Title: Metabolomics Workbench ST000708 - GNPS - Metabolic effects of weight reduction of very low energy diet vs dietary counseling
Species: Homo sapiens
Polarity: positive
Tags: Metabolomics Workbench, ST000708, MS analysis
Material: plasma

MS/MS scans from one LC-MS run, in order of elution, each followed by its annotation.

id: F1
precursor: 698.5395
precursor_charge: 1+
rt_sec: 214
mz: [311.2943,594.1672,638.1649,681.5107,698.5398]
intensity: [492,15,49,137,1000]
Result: Likely formula C36H72O11 ([M+NH4]+, ion C36H76NO11+). Likely class: Fatty Acyls.
Peak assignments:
  311.2943 = C20H39O2+
  681.5107 = C36H73O11+ (NH3 lost)
  698.5398 = precursor
Possible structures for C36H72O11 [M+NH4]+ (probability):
  CCCCCCCCCCCCCCCCCC(=O)OCCOCCOCCOCCOCCOCCOCCOCCOCCO 0.49
  not listed 0.51

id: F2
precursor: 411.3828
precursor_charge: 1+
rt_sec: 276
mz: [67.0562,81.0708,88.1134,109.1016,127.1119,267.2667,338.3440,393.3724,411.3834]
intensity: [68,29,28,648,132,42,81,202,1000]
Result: Ion formula C26H51O3+; adduct and structure open. Likely class: Fatty Acyls.
Peak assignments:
  81.0708 = C6H9+
  109.1016 = C8H13+
  127.1119 = C8H15O+
  267.2667 = C18H35O+
  393.3724 = C26H49O2+ (H2O lost)
  411.3834 = precursor

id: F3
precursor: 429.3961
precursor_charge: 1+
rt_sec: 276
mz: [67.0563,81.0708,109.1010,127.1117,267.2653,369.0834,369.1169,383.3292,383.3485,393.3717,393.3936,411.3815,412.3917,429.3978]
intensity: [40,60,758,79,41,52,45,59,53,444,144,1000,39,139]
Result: Likely formula C26H52O4 ([M+H]+, ion C26H53O4+). Likely class: Fatty Acyls.
Peak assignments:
  81.0708 = C6H9+
  109.1010 = C8H13+
  127.1117 = C8H15O+
  393.3717 = C26H49O2+ (2 H2O lost)
  411.3815 = C26H51O3+ (H2O lost)
  429.3978 = precursor

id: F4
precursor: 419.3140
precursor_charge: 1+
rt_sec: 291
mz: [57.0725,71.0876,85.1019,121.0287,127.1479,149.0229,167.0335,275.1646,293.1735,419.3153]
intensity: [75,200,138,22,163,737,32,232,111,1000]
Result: Ion formula C26H43O4+; adduct and structure open. Likely class: Benzene and substituted derivatives.
Peak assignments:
  85.1019 = C6H13+
  127.1479 = C9H19+
  149.0229 = C8H5O3+
  167.0335 = C8H7O4+
  275.1646 = C17H23O3+
  293.1735 = C17H25O4+
  419.3153 = precursor

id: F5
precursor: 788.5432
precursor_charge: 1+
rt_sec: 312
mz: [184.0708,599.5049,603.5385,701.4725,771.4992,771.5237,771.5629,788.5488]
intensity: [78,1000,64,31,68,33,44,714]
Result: [M+NH4]+ of PG 36:4, C42H75O10P (rule-based lipid annotation). Only the total of carbons and double bonds is known.
Peak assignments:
  599.5049 = C39H67O4+
  788.5488 = precursor

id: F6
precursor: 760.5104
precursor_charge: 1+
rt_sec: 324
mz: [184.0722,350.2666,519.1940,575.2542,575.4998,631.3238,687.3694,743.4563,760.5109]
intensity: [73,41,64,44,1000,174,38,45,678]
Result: [M+H]+ of PS 34:2, C40H74NO10P (rule-based lipid annotation).
Peak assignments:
  575.4998 = C37H67O4+
  760.5109 = precursor

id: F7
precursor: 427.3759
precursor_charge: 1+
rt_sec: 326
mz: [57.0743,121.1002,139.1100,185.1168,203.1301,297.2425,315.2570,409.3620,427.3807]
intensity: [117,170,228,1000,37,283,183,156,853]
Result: Likely formula C26H50O4 ([M+H]+, ion C26H51O4+). Likely class: Fatty Acyls.
Peak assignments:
  121.1002 = C9H13+
  185.1168 = C10H17O3+
  297.2425 = C18H33O3+
  427.3807 = precursor
Possible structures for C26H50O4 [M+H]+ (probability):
  Dioctyl sebacate, CCCCCCCCOC(=O)CCCCCCCCC(=O)OCCCCCCCC 0.30
  bis (2ethylhexyl) sebacate, CCCCC(CC)COC(=O)CCCCCCCCC(=O)OCC(CC)CCCC 0.14
  bis(6-methylheptyl) decanedioate, CC(C)CCCCCOC(=O)CCCCCCCCC(=O)OCCCCCC(C)C 0.04
  not listed 0.52

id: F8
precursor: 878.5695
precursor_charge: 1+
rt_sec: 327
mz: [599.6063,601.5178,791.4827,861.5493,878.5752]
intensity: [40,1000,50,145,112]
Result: phosphatidylinositol; PI 36:3; C45H81O13P; [M+NH4]+.
Peak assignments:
  601.5178 = C39H69O4+
  861.5493 = C45H82O13P+ (NH3 lost)
  878.5752 = precursor

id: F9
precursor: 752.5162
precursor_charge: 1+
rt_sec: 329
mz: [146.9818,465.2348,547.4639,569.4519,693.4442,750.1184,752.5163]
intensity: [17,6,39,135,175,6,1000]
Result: Likely formula C40H76NO8P ([M+Na]+, ion C40H76NNaO8P+). Likely class: Glycerophospholipids.
Peak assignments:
  146.9818 = C2H5NaO4P+
  693.4442 = C37H67NaO8P+ (C3H9N lost)
  752.5163 = precursor

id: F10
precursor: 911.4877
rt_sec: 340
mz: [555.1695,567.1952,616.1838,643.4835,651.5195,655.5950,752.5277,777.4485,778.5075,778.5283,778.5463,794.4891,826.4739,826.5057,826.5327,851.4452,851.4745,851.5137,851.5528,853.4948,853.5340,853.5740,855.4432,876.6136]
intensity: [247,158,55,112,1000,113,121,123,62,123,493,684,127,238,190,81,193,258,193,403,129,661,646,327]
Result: No confident match or formula.

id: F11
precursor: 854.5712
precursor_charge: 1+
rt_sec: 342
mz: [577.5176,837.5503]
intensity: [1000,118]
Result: [M+NH4]+ of PI 34:1, C43H81O13P (rule-based lipid annotation). Sum composition; the individual chains are not resolved.
Peak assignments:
  577.5176 = C37H69O4+
  837.5503 = C43H82O13P+ (NH3 lost)

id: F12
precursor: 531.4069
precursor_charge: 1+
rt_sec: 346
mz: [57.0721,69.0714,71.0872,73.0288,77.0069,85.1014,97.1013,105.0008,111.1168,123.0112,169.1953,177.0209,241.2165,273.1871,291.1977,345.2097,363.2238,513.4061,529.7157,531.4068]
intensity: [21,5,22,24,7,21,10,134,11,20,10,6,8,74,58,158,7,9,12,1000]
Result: Likely formula C30H58O5S ([M+H]+, ion C30H59O5S+). Likely class: Carboxylic acids and derivatives.
Peak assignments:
  73.0288 = C3H5O2+
  85.1014 = C6H13+
  97.1013 = C7H13+
  105.0008 = C3H5O2S+
  111.1168 = C8H15+
  123.0112 = C3H7O3S+
  169.1953 = C12H25+
  241.2165 = C15H29O2+
  273.1871 = C15H29O2S+
  291.1977 = C15H31O3S+
  345.2097 = C18H33O4S+
  531.4068 = precursor
Possible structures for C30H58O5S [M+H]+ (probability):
  CCCCCCCCCCCCOC(=O)CCSCCC(=O)OCCCCCCCCCCCCO (in silico) 0.14
  Didodecyl 3,3'-sulphinylbispropionate, CCCCCCCCCCCCOC(=O)CC[S+]([O-])CCC(=O)OCCCCCCCCCCCC 0.13
  CCCCCCCCCCCCOC(=O)CCSCCC(=O)OCCCCCCC(O)CCCCC 0.08
  not listed 0.65

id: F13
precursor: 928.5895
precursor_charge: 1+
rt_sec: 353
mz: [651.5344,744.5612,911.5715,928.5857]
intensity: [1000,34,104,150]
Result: Level 3: PI 40:6 | C49H83O13P | [M+NH4]+.

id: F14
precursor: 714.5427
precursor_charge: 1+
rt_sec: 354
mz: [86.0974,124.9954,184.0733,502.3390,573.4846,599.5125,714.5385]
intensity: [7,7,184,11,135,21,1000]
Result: Level 3: PC O-32:3 | C40H76NO7P | [M+H]+.
Peak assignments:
  184.0733 = C5H15NO4P+
  573.4846 = C37H65O4+
  714.5385 = precursor

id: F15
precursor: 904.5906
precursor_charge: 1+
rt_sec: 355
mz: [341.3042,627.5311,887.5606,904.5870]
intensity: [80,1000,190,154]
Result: Fragments are those of a phosphatidylinositol. Mass fits PI 38:4, C47H83O13P, as [M+NH4]+.
Peak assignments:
  341.3042 = C21H41O3+
  627.5311 = C41H71O4+
  887.5606 = C47H84O13P+ (NH3 lost)
  904.5870 = precursor

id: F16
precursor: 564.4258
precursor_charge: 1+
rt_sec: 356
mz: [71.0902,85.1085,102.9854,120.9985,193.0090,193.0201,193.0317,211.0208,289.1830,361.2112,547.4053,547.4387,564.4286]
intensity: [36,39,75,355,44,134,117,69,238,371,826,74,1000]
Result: Ion formula C30H62NO6S+; adduct and structure open.
Peak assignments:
  102.9854 = C3H3O2S+
  193.0317 = C10H9O2S+
  289.1830 = C15H29O3S+
  547.4053 = C30H59O6S+ (NH3 lost)
  564.4286 = precursor

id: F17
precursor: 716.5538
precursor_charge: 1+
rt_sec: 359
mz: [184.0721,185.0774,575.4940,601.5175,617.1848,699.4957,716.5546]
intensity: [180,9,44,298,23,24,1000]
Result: Lipid: PC O-32:2 (C40H78NO7P, [M+H]+).
Peak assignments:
  184.0721 = C5H15NO4P+
  601.5175 = C39H69O4+
  716.5546 = precursor

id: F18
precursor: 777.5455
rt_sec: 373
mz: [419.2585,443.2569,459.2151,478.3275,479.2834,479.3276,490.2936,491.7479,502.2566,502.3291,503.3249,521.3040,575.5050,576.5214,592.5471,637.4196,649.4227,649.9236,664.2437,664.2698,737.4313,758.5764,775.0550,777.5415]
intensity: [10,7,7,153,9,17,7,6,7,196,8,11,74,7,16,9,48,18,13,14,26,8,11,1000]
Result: No confident match or formula.

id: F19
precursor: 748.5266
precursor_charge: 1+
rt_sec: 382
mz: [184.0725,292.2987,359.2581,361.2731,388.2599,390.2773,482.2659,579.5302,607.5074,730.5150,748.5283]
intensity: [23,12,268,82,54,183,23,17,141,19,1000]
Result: Ion formula C43H75NO7P+; adduct and structure open. Likely class: Glycerophospholipids.
Peak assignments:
  184.0725 = C5H15NO4P+
  292.2987 = C20H38N+
  359.2581 = C23H35O3+
  361.2731 = C23H37O3+
  388.2599 = C20H39NO4P+
  482.2659 = C25H41NO6P+
  607.5074 = C41H67O3+
  730.5150 = C43H73NO6P+ (H2O lost)
  748.5283 = precursor

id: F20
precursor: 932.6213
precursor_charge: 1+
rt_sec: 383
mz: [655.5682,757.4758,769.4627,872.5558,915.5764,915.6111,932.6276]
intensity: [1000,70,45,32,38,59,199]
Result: Ion formula C49H91NO13P+; adduct and structure open. Likely class: Glycerophospholipids.

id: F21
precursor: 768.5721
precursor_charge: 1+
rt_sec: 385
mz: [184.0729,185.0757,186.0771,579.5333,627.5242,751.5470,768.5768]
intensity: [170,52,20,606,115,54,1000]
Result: Ion formula C40H83NO10P+; adduct and structure open. Likely class: Glycerophospholipids.
Peak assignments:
  184.0729 = C5H15NO4P+
  579.5333 = C37H71O4+
  751.5470 = C40H80O10P+ (NH3 lost)
  768.5768 = precursor

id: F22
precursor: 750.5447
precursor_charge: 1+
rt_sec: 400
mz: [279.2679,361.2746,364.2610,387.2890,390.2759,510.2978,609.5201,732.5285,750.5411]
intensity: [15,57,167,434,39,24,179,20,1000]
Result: Likely formula C43H76NO7P ([M+H]+, ion C43H77NO7P+). Likely class: Glycerophospholipids.
Peak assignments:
  361.2746 = C23H37O3+
  387.2890 = C25H39O3+
  390.2759 = C20H41NO4P+
  510.2978 = C27H45NO6P+
  732.5285 = C43H75NO6P+ (H2O lost)
  750.5411 = precursor
